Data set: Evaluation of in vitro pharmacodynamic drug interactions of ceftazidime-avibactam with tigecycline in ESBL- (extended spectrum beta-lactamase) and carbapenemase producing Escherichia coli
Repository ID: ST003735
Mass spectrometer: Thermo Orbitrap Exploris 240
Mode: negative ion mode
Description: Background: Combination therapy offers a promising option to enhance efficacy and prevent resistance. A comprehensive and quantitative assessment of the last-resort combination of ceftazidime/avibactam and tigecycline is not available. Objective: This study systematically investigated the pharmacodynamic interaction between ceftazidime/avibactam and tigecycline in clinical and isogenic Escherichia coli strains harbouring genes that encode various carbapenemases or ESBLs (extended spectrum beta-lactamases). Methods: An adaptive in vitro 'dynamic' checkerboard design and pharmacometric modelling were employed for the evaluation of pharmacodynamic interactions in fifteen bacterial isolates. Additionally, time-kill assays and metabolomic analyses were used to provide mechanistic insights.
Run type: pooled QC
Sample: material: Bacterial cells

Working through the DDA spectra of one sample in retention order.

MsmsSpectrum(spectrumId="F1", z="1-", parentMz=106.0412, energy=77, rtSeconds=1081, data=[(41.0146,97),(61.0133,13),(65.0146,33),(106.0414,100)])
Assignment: C5H4N3-; most likely C5H5N3 as [M-H]-. No structure assigned.
Annotated peaks: 65.0146 C3HN2- (C2H3N lost); 106.0414 C5H4N3- precursor

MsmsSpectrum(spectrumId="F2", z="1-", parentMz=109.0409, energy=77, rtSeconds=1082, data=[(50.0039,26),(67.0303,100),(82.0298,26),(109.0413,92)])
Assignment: C5H5N2O-; most likely C5H6N2O as [M-H]-. No structure assigned.
Annotated peaks: 50.0039 C3N- (C2H5NO lost); 67.0303 C3H3N2- (C2H2O lost); 82.0298 C4H4NO- (HCN lost); 109.0413 C5H5N2O- precursor
Candidates for C5H6N2O [M-H]-, with the chance of each: N-[(Z)-2-cyanoethenyl]acetamide, CC(=O)NC=CC#N: 31%; N-(1-cyanoethenyl)acetamide, C=C(C#N)NC(C)=O: 12%; 1-Acetylimidazole, CC(=O)n1ccnc1: 4%; other: 53%

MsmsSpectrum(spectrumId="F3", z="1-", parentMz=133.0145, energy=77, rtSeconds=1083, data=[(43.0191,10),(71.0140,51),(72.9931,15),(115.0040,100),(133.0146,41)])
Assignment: Composition C4H5O5-; not identified further.
Annotated peaks: 43.0191 C2H3O- (C2H2O4 lost); 71.0140 C3H3O2- (CH2O3 lost); 72.9931 C2HO3- (C2H4O2 lost); 115.0040 C4H3O4- (H2O lost); 133.0146 C4H5O5- precursor

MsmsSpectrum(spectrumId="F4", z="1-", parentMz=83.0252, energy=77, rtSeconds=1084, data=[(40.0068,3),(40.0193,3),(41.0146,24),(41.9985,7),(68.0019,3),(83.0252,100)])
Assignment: Composition C3H3N2O-; not identified further.
Annotated peaks: 40.0193 C2H2N- (HNCO lost); 41.9985 CNO- (C2H3N lost); 68.0019 C2N2O-•; 83.0252 C3H3N2O- precursor

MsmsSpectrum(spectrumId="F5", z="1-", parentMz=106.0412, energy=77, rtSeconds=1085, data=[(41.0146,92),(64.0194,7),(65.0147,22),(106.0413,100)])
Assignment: C5H4N3-; most likely C5H5N3 as [M-H]-. No structure assigned.
Annotated peaks: 64.0194 C4H2N- (CH2N2 lost); 65.0147 C3HN2- (C2H3N lost); 106.0413 C5H4N3- precursor
Candidates for C5H5N3 [M-H]-, with the chance of each: 5-ethynyl-1H-imidazol-2-amine, C#Cc1cnc(N)[nH]1: 10%; CC(CC#N)=NC#N (in silico): 4%; other: 86%
